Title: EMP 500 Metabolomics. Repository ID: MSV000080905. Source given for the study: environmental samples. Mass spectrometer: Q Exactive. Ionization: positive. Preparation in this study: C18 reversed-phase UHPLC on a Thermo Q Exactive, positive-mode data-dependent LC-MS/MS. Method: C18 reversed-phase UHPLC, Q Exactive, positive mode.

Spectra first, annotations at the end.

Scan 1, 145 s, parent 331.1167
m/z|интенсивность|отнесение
107.0490|55|C7H7O+
221.0961|184|C16H13O+ (loss of C2H6O5)
225.0909|107|C15H13O2+ (loss of C3H6O4)
249.0907|317|C17H13O2+ (loss of CH6O4)
267.1011|639|C17H15O3+ (loss of CH2O2 + H2O)
268.1046|54|
277.0852|86|C18H13O3+ (loss of 3 H2O)
295.0957|999|C18H15O4+ (loss of 2 H2O)
296.0990|86|
Scan 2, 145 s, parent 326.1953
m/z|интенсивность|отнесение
59.0495|68|C3H7O+
100.0756|83|C5H10NO+
110.0600|98|C6H8NO+
131.0490|143|C9H7O+ (loss of C8H21NO4)
133.0647|362|C9H9O+ (loss of C8H19NO4)
135.0803|95|C9H11O+ (loss of C8H17NO4)
137.0596|999|C8H9O2+ (loss of C9H19NO3)
145.0648|79|C10H9O+ (loss of C7H19NO4)
151.0753|137|C9H11O2+ (loss of C8H17NO3)
163.0753|684|C10H11O2+ (loss of C7H17NO3)
208.1331|210|C12H18NO2+ (loss of C5H10O3)
262.1796|78|C16H24NO2+ (loss of CH2O2 + H2O)
272.1639|102|C17H22NO2+ (loss of 3 H2O)
280.1900|72|C16H26NO3+ (loss of CH2O2)
290.1743|270|C17H24NO3+ (loss of 2 H2O)
295.1320|105|
308.1849|180|C17H26NO4+ (loss of H2O)
326.1965|412|precursor
Scan 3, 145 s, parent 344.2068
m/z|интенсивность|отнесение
60.0448|63|C2H6NO+
89.0597|73|C4H9O2+
100.0756|727|C5H10NO+
101.0596|48|C5H9O2+
111.0440|78|C6H7O2+
118.0862|86|C5H12NO2+
131.0490|98|C9H7O+
133.0647|239|C9H9O+
135.0804|83|C9H11O+
137.0596|999|C8H9O2+
151.0753|71|C9H11O2+ (loss of C8H19NO4)
163.0753|459|C10H11O2+ (loss of C7H19NO4)
163.1116|102|C11H15O+ (loss of C6H15NO5)
181.0495|48|C9H9O4+ (loss of C8H21NO2)
181.1221|117|C11H17O2+ (loss of C6H13NO4)
191.1064|143|
227.1276|142|C12H19O4+ (loss of C5H11NO2)
326.1956|128|C17H28NO5+ (loss of H2O)
Scan 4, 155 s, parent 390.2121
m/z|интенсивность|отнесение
83.0492|725|C5H7O+
91.0542|289|C7H7+
95.0491|724|C6H7O+
97.0650|247|C6H9O+
99.0439|265|C5H7O2+
105.0699|345|C8H9+
109.0647|309|C7H9O+
117.0699|289|C9H9+
125.0962|249|C8H13O+
131.0854|279|C10H11+
133.1010|335|C10H13+
135.0804|775|C9H11O+
145.1010|368|C11H13+
149.0233|838|C8H5O3+
175.1118|290|C12H15O+
193.1223|999|C12H17O2+ (loss of C6H15NO6)
253.1429|329|C14H21O4+ (loss of C4H11NO4)
291.1947|310|
Scan 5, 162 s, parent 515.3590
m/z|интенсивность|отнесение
58.0655|145|C3H8N+
59.0735|83|
60.0812|869|C3H10N+
69.0701|97|C5H9+
70.0655|142|C4H8N+
73.0286|124|C3H5O2+
86.0965|615|C5H12N+
89.0597|143|
97.0648|133|C6H9O+
99.0439|76|C5H7O2+
133.0861|72|
134.0598|126|C8H8NO+
173.1646|165|C9H21N2O+
190.1227|126|C12H16NO+
202.1221|158|C13H16NO+
456.2844|66|C26H38N3O4+ (loss of C3H9N)
487.3639|364|C28H47N4O3+ (loss of CO)
515.3585|999|precursor
Scan 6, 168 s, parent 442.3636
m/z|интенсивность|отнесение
70.0655|20|C4H8N+
72.0810|121|C4H10N+
73.0286|56|C3H5O2+
89.0597|57|
95.0855|17|C7H11+
99.0442|13|C5H7O2+
107.0853|16|C8H11+
114.0914|195|C6H12NO+
125.0961|14|C8H13O+
126.1277|60|C8H16N+
131.1177|20|C6H15N2O+
133.0860|25|
185.1649|160|C10H21N2O+
204.1755|19|C14H22N+
294.2429|22|C18H32NO2+ (loss of C6H16N2O2)
312.2522|111|C18H34NO3+ (loss of C6H14N2O)
383.3264|38|C22H43N2O3+ (loss of C2H5NO)
442.3640|999|precursor
Scan 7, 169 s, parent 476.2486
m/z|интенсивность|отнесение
81.0700|71|C6H9+
83.0492|999|C5H7O+
89.0597|191|C4H9O2+
95.0491|271|C6H7O+
109.0648|74|C7H9O+
117.0698|132|C9H9+
121.0647|101|C8H9O+
123.0804|95|C8H11O+
131.0855|142|C10H11+
133.0859|113|C6H13O3+
135.0802|69|C9H11O+
143.0856|155|C11H11+
147.0804|75|C10H11O+
159.1168|92|C12H15+
161.0959|88|C11H13O+
201.1274|111|C14H17O+
219.1381|296|C14H19O2+
279.1591|94|C16H23O4+ (loss of C6H15NO6)
Scan 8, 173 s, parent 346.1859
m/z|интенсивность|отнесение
67.0545|80|C5H7+
79.0544|84|C6H7+
85.0285|120|C4H5O2+
91.0542|157|C7H7+
93.0699|115|C7H9+
95.0491|163|C6H7O+
105.0699|168|C8H9+
107.0855|328|C8H11+
121.1012|78|C9H13+
123.0803|83|C8H11O+
125.0960|138|C8H13O+
131.0855|779|C10H11+
149.0962|999|C10H13O+ (loss of C6H15NO6)
153.0909|93|C9H13O2+ (loss of C7H15NO5)
209.1171|137|C12H17O3+ (loss of C4H11NO4)
269.1379|85|C14H21O5+ (loss of C2H7NO2)
275.2001|92|
293.2108|76|

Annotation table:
1 (331.1167): Likely formula C18H18O6 ([M+H]+, ion C18H19O6+). Confidence 0.91.
Ranked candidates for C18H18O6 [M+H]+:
- O=C(O)CCc1ccc(O)c(-c2cc(CCC(=O)O)ccc2O)c1, p=26%
- O=C(O)CCc1ccc(Oc2cc(CCC(=O)O)ccc2O)cc1, p=8%
- other, p=66%
2 (326.1953): The ion is C17H28NO5+. Confidence 0.99.
3 (344.2068): Likely formula C17H29NO6 ([M+H]+, ion C17H30NO6+). Confidence 0.85.
4 (390.2121): Likely formula C18H28O8 ([M+NH4]+, ion C18H32NO8+).
5 (515.3590): The ion is C29H47N4O4+. Class: Carboxylic acids and derivatives.
6 (442.3636): Likely formula C24H47N3O4 ([M+H]+, ion C24H48N3O4+). Class: Fatty Acyls.
Ranked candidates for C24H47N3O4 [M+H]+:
- CC(=O)NCCCCNCCCCNC(=O)CCCCCCCCCCCCC(=O)O (in silico), p=15%
- other, p=85%
7 (476.2486): Likely formula C22H34O10 ([M+NH4]+, ion C22H38NO10+).
8 (346.1859): Likely formula C16H24O7 ([M+NH4]+, ion C16H28NO7+). Confidence 1.00.
